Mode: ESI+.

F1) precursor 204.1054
100.112[100%] "C6H14N+"; 187.079[89%] "C9H15O2S+ (loss of NH3)"; 139.982[71%]; 204.105[64%] "C9H18NO2S+ precursor"; 112.112[57%] "C7H14N+ (loss of C2H4O2S)"; 120.081[49%] "C8H10N+ (loss of CH8O2S)"; 129.139[46%]; 81.070[46%] "C6H9+"; 84.081[43%] "C5H10N+"; 158.100[36%] "C8H16NS+ (loss of CH2O2)"; 84.960[33%]; 86.096[25%] "C5H12N+"; 126.055[16%] "C6H8NO2+ (loss of C3H10S)"; 115.058[15%] "C6H11S+ (loss of C3H7NO2)"; 163.001[13%]; 86.990[12%] "C3H3OS+"; 128.951[12%]; 58.995[11%] "C2H3S+"; 163.941[10%]; 129.103[9%]; 176.972[9%]; 181.952[9%]
Ion C9H18NO2S+, likely [M+H]+ of C9H17NO2S; structure open. Observed at 166 s.
Structure candidates for C9H17NO2S [M+H]+, most likely first: 2-pentyl-1,3-thiazolidine-4-carboxylic acid, CCCCCC1NC(C(=O)O)CS1 (0.38) | 2-pentan-2-yl-1,3-thiazolidine-4-carboxylic acid, CCCC(C)C1NC(C(=O)O)CS1 (0.18) | not listed (0.44)

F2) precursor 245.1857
86.097[100%] "C5H12N+"; 112.112[15%] "C7H14N+"; 129.138[14%] "C7H17N2+"; 100.076[12%] "C5H10NO+"; 171.149[9%] "C9H19N2O+ (loss of C3H6O2)"; 84.081[6%] "C5H10N+"; 85.029[6%] "C4H5O2+"; 132.102[5%] "C6H14NO2+"; 69.070[3%]; 72.081[2%]; 70.066[2%]
Ion C12H25N2O3+, likely [M+H]+ of C12H24N2O3; structure open. Class: Carboxylic acids and derivatives. Observed at 84 s.

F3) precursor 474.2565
86.097[100%] "C5H12N+"; 229.119[36%] "C10H17N2O4+"; 87.055[25%] "C3H7N2O+"; 246.145[19%] "C10H20N3O4+"; 344.148[10%]; 183.112[8%] "C9H15N2O2+"; 201.125[7%]; 228.134[7%] "C10H18N3O3+"; 185.056[6%] "C7H9N2O4+"; 343.163[6%]; 361.949[6%]; 232.929[5%]; 212.092[5%] "C10H14NO4+"; 336.233[5%]; 208.070[5%]; 72.081[4%] "C4H10N+"; 155.933[4%]; 115.153[4%]; 119.907[4%]
Ion C20H36N5O8+, likely [M+H]+ of C20H35N5O8; structure open. Observed at 137 s.

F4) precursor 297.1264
104.053[100%] "C4H10NS+ from *C(N)CCSC"; 56.050[40%] "C3H6N+"; 166.086[13%] "C9H12NO2+ from *NC(Cc1ccccc1)C(=O)O"; 120.081[11%] "C8H10N+ phenylalanine immonium"; 61.011[11%] "C2H5S+"; 249.124[5%] "C13H17N2O3+ (loss of CH4S)"; 232.929[5%]; 297.127[4%] "C14H21N2O3S+ precursor"; 74.060[3%] "C3H8NO+"; 250.939[2%]; 232.097[2%] "C13H14NO3+ (loss of CH7NS)"; 105.057[2%]
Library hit: H-Met-Phe-OH; C14H20N2O3S; [M+H]+; OC(=O)C(Cc1ccccc1)NC(=O)C(N)CCSC. Belongs to Organic acids and derivatives > Carboxylic acids and derivatives. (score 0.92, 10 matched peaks). Observed at 141 s.

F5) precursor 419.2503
72.081[100%] "C4H10N+"; 231.171[20%] "C11H23N2O3+"; 171.077[20%] "C7H11N2O3+"; 270.145[20%] "C12H20N3O4+"; 116.071[11%] "C5H10NO2+"; 189.087[10%] "C7H13N2O4+"; 161.092[8%] "C6H13N2O3+"; 143.082[8%] "C6H11N2O2+"; 173.129[4%]; 60.045[3%]; 98.060[3%]; 242.150[3%]; 225.123[3%]; 73.084[3%]; 132.102[3%]; 55.055[3%]; 86.097[2%]; 288.155[2%]
Ion C18H35N4O7+, likely [M+H]+ of C18H34N4O7; structure open. Class: Carboxylic acids and derivatives. Observed at 128 s.
Structure candidates for C18H34N4O7 [M+H]+, most likely first: CC(C)CC(NC(=O)C(NC(=O)C(NC(=O)C(N)CO)C(C)O)C(C)C)C(=O)O (0.22) | CCC(C)C(NC(=O)C(NC(=O)C(NC(=O)C(N)CO)C(C)O)C(C)C)C(=O)O (in silico) (0.03) | not listed (0.75)

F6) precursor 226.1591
91.054[100%] "C7H7+"; 226.159[90%] "C16H20N+ precursor"; 134.096[31%] "C9H12N+ (loss of C7H8)"; 181.101[19%] "C14H13+ (loss of C2H7N)"; 90.977[10%]; 58.066[4%]; 162.007[4%]; 92.058[3%]; 84.960[3%]
Ion formula C16H20N+; adduct and structure open. Class: Benzene and substituted derivatives. Observed at 173 s.

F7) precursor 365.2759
129.139[100%] "C7H17N2+"; 84.081[99%] "C5H10N+"; 112.112[81%] "C7H14N+"; 365.276[40%] "C16H37N4O5+ precursor"; 86.097[39%] "C5H12N+"; 72.081[35%] "C4H10N+"; 173.129[29%] "C8H17N2O2+"; 70.065[25%] "C4H8N+"; 110.071[17%] "C5H8N3+"; 116.071[15%] "C5H10NO2+"; 129.102[14%] "C6H13N2O+"; 127.123[14%] "C7H15N2+"; 291.191[12%] "C13H27N2O5+ (loss of C3H10N2)"; 201.123[8%]; 224.938[4%]; 132.102[4%] "C6H14NO2+"; 120.081[4%] "C8H10N+"; 347.265[4%] "C16H35N4O4+ (loss of H2O)"; 98.096[4%]; 318.927[4%]; 247.723[3%]
Ion C16H37N4O5+, likely [M+H]+ of C16H36N4O5; structure open. Class: Organooxygen compounds. Observed at 181 s.

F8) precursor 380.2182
187.144[100%] "C9H19N2O2+"; 86.096[31%] "C5H12N+"; 215.139[23%] "C10H19N2O3+"; 101.071[17%] "C4H9N2O+"; 72.081[10%] "C4H10N+"; 120.080[9%] "C8H10N+"; 136.076[8%] "C8H10NO+"; 74.060[7%] "C3H8NO+"; 166.086[7%] "C9H12NO2+"; 70.065[6%] "C4H8N+"; 143.118[6%] "C7H15N2O+"; 129.102[6%] "C6H13N2O+"; 187.108[5%] "C8H15N2O3+"; 127.087[5%] "C6H11N2O+"; 142.123[5%] "C8H16NO+"; 84.081[5%] "C5H10N+"; 84.044[4%] "C4H6NO+"; 221.128[4%]; 88.039[4%]; 188.146[3%]; 182.081[2%]
Ion C19H30N3O5+, likely [M+H]+ of C19H29N3O5; structure open. Observed at 177 s.
Structure candidates for C19H29N3O5 [M+H]+, most likely first: Thr-Ile-Phe, CCC(C)C(NC(=O)C(N)C(C)O)C(=O)NC(Cc1ccccc1)C(=O)O (0.44) | Thr-Leu-Phe, CC(C)CC(NC(=O)C(N)C(C)O)C(=O)NC(Cc1ccccc1)C(=O)O (0.07) | not listed (0.49)

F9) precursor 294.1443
120.081[100%] "C8H10N+"; 166.086[96%] "C9H12NO2+"; 101.071[72%] "C4H9N2O+"; 86.097[36%] "C5H12N+"; 129.066[27%] "C5H9N2O2+"; 182.082[6%] "C9H12NO3+"; 266.893[5%]; 167.090[5%]; 121.084[5%]; 160.060[4%] "C6H10NO4+"; 132.066[2%]; 237.123[2%]
Ion C14H20N3O4+, likely [M+H]+ of C14H19N3O4; structure open. Class: Carboxylic acids and derivatives. Observed at 67 s.

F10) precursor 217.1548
86.096[100%] "C5H12N+"; 146.118[89%] "C7H16NO2+ (loss of C3H5NO)"; 194.943[39%]; 157.134[21%] "C8H17N2O+ (loss of C2H4O2)"; 72.081[10%] "C4H10N+"; 176.972[7%]; 157.026[6%]; 84.960[5%]; 173.080[5%]; 77.077[4%]
Ion C10H21N2O3+, likely [M+H]+ of C10H20N2O3; structure open. Class: Carboxylic acids and derivatives. Observed at 103 s.

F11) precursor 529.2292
120.081[100%] "C8H10N+"; 249.123[38%] "C13H17N2O3+"; 166.086[33%] "C9H12NO2+"; 253.118[31%] "C12H17N2O4+"; 277.118[27%] "C14H17N2O4+"; 102.055[9%] "C4H8NO2+"; 186.091[9%] "C12H12NO+"; 235.108[9%] "C12H15N2O3+"; 207.113[7%] "C11H15N2O2+"; 60.045[7%] "C2H6NO+"; 364.151[6%] "C17H22N3O6+"; 121.084[4%]; 346.140[3%]; 199.072[3%]; 250.127[3%]; 84.044[3%]; 204.101[3%]; 278.121[2%]
Ion C26H33N4O8+, likely [M+H]+ of C26H32N4O8; structure open. Class: Polypeptides. Observed at 170 s.
Structure candidates for C26H32N4O8 [M+H]+, most likely first: NC(Cc1ccccc1)C(=O)NC(CCC(=O)O)C(=O)NC(CO)C(=O)NC(Cc1ccccc1)C(=O)O (in silico) (0.22) | not listed (0.78)

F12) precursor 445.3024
86.097[100%] "C5H12N+"; 72.081[27%] "C4H10N+"; 215.139[26%] "C10H19N2O3+"; 227.176[25%] "C12H23N2O2+"; 243.134[24%] "C11H19N2O4+"; 199.181[24%] "C11H23N2O+"; 203.139[23%] "C9H19N2O3+"; 219.134[13%] "C9H19N2O4+"; 102.055[4%] "C4H8NO2+"; 87.100[4%]; 201.124[4%]; 326.245[3%]; 197.129[3%]; 90.055[3%]; 185.165[3%]; 120.066[2%]; 228.179[2%]
Ion C21H41N4O6+, likely [M+H]+ of C21H40N4O6; structure open. Observed at 157 s.

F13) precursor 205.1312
205.131[100%] "C10H18N2NaO+ precursor"; 178.120[75%] "C9H17NNaO+ (loss of HCN)"; 130.142[46%]; 113.115[33%]; 129.139[27%] "C7H17N2+ (loss of C3HNaO)"; 112.112[23%] "C7H14N+ (loss of C3H4NNaO)"; 110.071[11%]; 84.081[9%] "C5H10N+"; 72.081[7%] "C4H10N+"; 139.982[4%]; 141.978[3%]; 70.065[2%]; 85.084[2%]; 116.053[2%]; 84.044[2%]; 113.964[2%]; 58.066[2%]; 116.867[2%]; 176.974[2%]; 90.977[2%]; 133.172[2%]; 81.071[2%]
Ion C10H18N2NaO+, likely [M+Na]+ of C10H18N2O; structure open. Another ion of the same compound would help confirm this. Observed at 193 s.

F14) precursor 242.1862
129.102[100%] "C6H13N2O+"; 84.081[15%] "C5H10N+"; 242.187[11%] "C12H24N3O2+ precursor"; 86.097[11%] "C5H12N+"; 197.165[3%]; 69.070[2%]; 225.159[2%]
Ion formula C12H24N3O2+; adduct and structure open. Class: Carboxylic acids and derivatives. Observed at 140 s.
Structure candidates, most likely first: isoleucyl-lysine, CCC(C)C(N)C(=O)NC(CCCCN)C(=O)O as [M+H-H2O]+ (0.08) | 3-(4-aminobutyl)-6-(2-methylpropyl)piperazine-2,5-dione, CC(C)CC1NC(=O)C(CCCCN)NC1=O as [M+H]+ (0.08) | not listed (0.84)

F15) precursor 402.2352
172.072[100%] "C6H10N3O3+"; 72.081[76%] "C4H10N+"; 155.046[29%] "C6H7N2O3+"; 127.050[25%] "C5H7N2O2+"; 86.097[25%] "C5H12N+"; 271.140[23%] "C11H19N4O4+"; 232.928[23%]; 226.119[20%] "C10H16N3O3+"; 231.171[18%] "C11H23N2O3+"; 70.066[7%] "C4H8N+"; 250.939[7%]; 243.145[6%] "C10H19N4O3+"; 328.697[5%]; 173.840[5%]; 141.118[5%]; 121.966[5%]
Ion C17H32N5O6+, likely [M+H]+ of C17H31N5O6; structure open. Observed at 120 s.
Structure candidates for C17H31N5O6 [M+H]+, most likely first: CC(C)CC(NC(=O)C(NC(=O)C(CC(N)=O)NC(=O)CN)C(C)C)C(=O)O (in silico) (0.09) | CCC(C)C(NC(=O)C(NC(=O)C(CC(N)=O)NC(=O)CN)C(C)C)C(=O)O (in silico) (0.03) | not listed (0.88)

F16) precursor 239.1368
89.060[100%] "C4H9O2+"; 239.137[41%] "C10H20N2NaO3+ precursor"; 133.086[35%] "C6H13O3+"; 84.960[15%]; 200.917[9%]; 141.885[8%]; 234.963[8%]; 90.977[8%]; 57.070[8%] "C4H9+"; 109.101[8%] "C8H13+"; 67.055[7%] "C5H7+"; 193.952[7%]; 84.069[7%]; 63.918[6%]
Ion C10H20N2NaO3+, likely [M+Na]+ of C10H20N2O3; structure open. Class: Carboxylic acids and derivatives. Another ion of the same compound would help confirm this. Observed at 106 s.

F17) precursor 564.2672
187.108[100%] "C8H15N2O3+"; 70.066[50%] "C4H8N+"; 74.060[17%] "C3H8NO+"; 249.123[11%] "C13H17N2O3+"; 231.113[6%] "C13H15N2O2+"; 360.156[5%] "C18H22N3O5+"; 120.081[5%] "C8H10N+"; 288.155[4%] "C12H22N3O5+"; 259.107[3%]; 84.045[3%]; 277.118[3%]; 222.884[3%]; 153.102[3%]; 316.874[3%]; 135.170[3%]; 121.015[2%]
Ion C26H38N5O9+, likely [M+H]+ of C26H37N5O9; structure open. Class: Polypeptides. Observed at 131 s.
Structure candidates for C26H37N5O9 [M+H]+, most likely first: CC(NC(=O)C1CCCN1C(=O)C(NC(=O)C(Cc1ccccc1)NC(=O)C(N)CCC(=O)O)C(C)O)C(=O)O (in silico) (0.20) | not listed (0.80)

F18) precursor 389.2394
86.096[100%] "C5H12N+"; 205.118[88%] "C8H17N2O4+"; 157.134[48%] "C8H17N2O+"; 159.113[42%] "C7H15N2O2+"; 185.129[38%] "C9H17N2O2+"; 187.108[33%] "C8H15N2O3+"; 118.086[32%] "C5H12NO2+"; 72.081[24%] "C4H10N+"; 60.045[22%] "C2H6NO+"; 159.077[15%] "C6H11N2O3+"; 371.230[6%] "C17H31N4O5+ (loss of H2O)"; 272.161[6%] "C12H22N3O4+"; 258.145[5%] "C11H20N3O4+"; 131.082[4%] "C5H11N2O2+"; 135.915[4%]; 286.071[3%]; 215.103[3%]; 231.824[3%]; 162.067[3%]; 114.858[3%]
Ion C17H33N4O6+, likely [M+H]+ of C17H32N4O6; structure open. Observed at 90 s.

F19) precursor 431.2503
72.081[100%] "C4H10N+"; 201.087[91%] "C8H13N2O4+"; 173.093[57%] "C7H13N2O3+"; 231.170[50%] "C11H23N2O3+"; 86.097[31%] "C5H12N+"; 102.055[21%] "C4H8NO2+"; 300.154[16%]; 110.071[15%] "C5H8N3+"; 132.102[15%] "C6H14NO2+"; 155.081[7%] "C7H11N2O2+"; 201.124[6%] "C9H17N2O3+"; 84.044[5%] "C4H6NO+"; 70.065[4%]; 207.914[4%]; 224.187[3%]
Ion C19H35N4O7+, likely [M+H]+ of C19H34N4O7; structure open. Observed at 136 s.

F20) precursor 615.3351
70.065[100%] "C4H8N+"; 387.224[74%] "C17H31N4O6+"; 167.082[55%] "C8H11N2O2+"; 185.092[51%] "C8H13N2O3+"; 86.096[44%] "C5H12N+"; 201.123[41%] "C9H17N2O3+"; 280.165[34%] "C14H22N3O3+"; 157.097[28%] "C7H13N2O2+"; 203.139[17%] "C9H19N2O3+"; 173.128[13%] "C8H17N2O2+"; 298.175[13%] "C12H22N6O3+•"; 388.225[8%]; 395.193[7%] "C18H27N4O6+"; 229.118[6%] "C10H17N2O4+"; 508.274[6%]; 369.213[5%]; 183.113[5%] "C9H15N2O2+"; 413.205[4%]; 290.170[4%]; 270.181[3%]; 387.274[3%]; 300.156[2%]
Ion C27H47N6O10+, likely [M+H]+ of C27H46N6O10; structure open. Observed at 180 s.

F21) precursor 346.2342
86.097[100%] "C5H12N+"; 199.180[38%] "C11H23N2O+"; 227.176[13%] "C12H23N2O2+"; 215.139[9%] "C10H19N2O3+"; 87.100[3%]; 120.065[2%]; 80.948[2%]; 224.887[2%]
Ion C16H32N3O5+, likely [M+H]+ of C16H31N3O5; structure open. Class: Polypeptides. Observed at 104 s.

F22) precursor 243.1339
86.097[100%] "C5H12N+"; 132.102[72%] "C6H14NO2+"; 84.044[62%] "C4H6NO+"; 197.129[50%] "C10H17N2O2+ (loss of CH2O2)"; 243.134[5%] "C11H19N2O4+ precursor"; 129.066[5%] "C5H9N2O2+"; 220.906[4%]; 141.066[3%]; 72.081[2%]
Ion formula C11H19N2O4+; adduct and structure open. Class: Carboxylic acids and derivatives. Observed at 130 s.

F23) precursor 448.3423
430.332[100%] "C27H44NO3+ (loss of H2O)"; 70.065[24%] "C4H8N+"; 128.071[15%] "C6H10NO2+"; 86.096[10%] "C5H12N+"; 120.081[10%] "C8H10N+"; 129.102[9%]; 431.335[9%]; 84.081[9%] "C5H10N+"; 72.081[8%] "C4H10N+"; 110.071[4%]; 136.076[3%]; 133.061[3%]; 224.937[2%]; 216.079[2%]; 404.309[2%]; 401.379[2%]
Ion formula C27H46NO4+; adduct and structure open. Class: Steroids and steroid derivatives. Observed at 242 s.

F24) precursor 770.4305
227.103[100%] "C10H15N2O4+"; 326.171[54%] "C15H24N3O5+"; 70.065[52%] "C4H8N+"; 199.108[36%] "C9H15N2O3+"; 542.318[14%]; 72.081[11%] "C4H10N+"; 425.241[6%]; 554.280[6%]; 201.123[5%] "C9H17N2O3+"; 298.177[5%]; 455.212[4%] "C19H35O12+"; 362.855[3%]; 217.154[3%]; 228.105[3%]; 376.202[3%]; 86.097[3%]; 199.144[3%]; 168.954[3%]; 567.839[3%]; 84.935[3%]; 61.957[3%]; 79.996[2%]
Ion C35H60N7O12+, likely [M+H]+ of C35H59N7O12; structure open. Observed at 199 s.

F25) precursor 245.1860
72.081[100%] "C4H10N+"; 146.118[61%] "C7H16NO2+ (loss of C5H9NO)"; 86.097[55%] "C5H12N+"; 245.187[7%] "C12H25N2O3+ precursor"; 132.102[7%] "C6H14NO2+"; 55.055[6%] "C4H7+"; 185.165[6%] "C10H21N2O+ (loss of C2H4O2)"; 129.102[4%]; 84.081[3%]
Ion C12H25N2O3+, likely [M+H]+ of C12H24N2O3; structure open. Observed at 157 s.

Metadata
Organism: Homo sapiens
Instrument: Q Exactive
Preparation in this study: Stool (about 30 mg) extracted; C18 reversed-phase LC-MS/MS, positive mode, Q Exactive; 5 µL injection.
Material: feces
Method: C18 reversed-phase, positive mode, Q Exactive
Clinical group: inflammatory bowel disease
Data set: SEED - Hyperbaric
Repository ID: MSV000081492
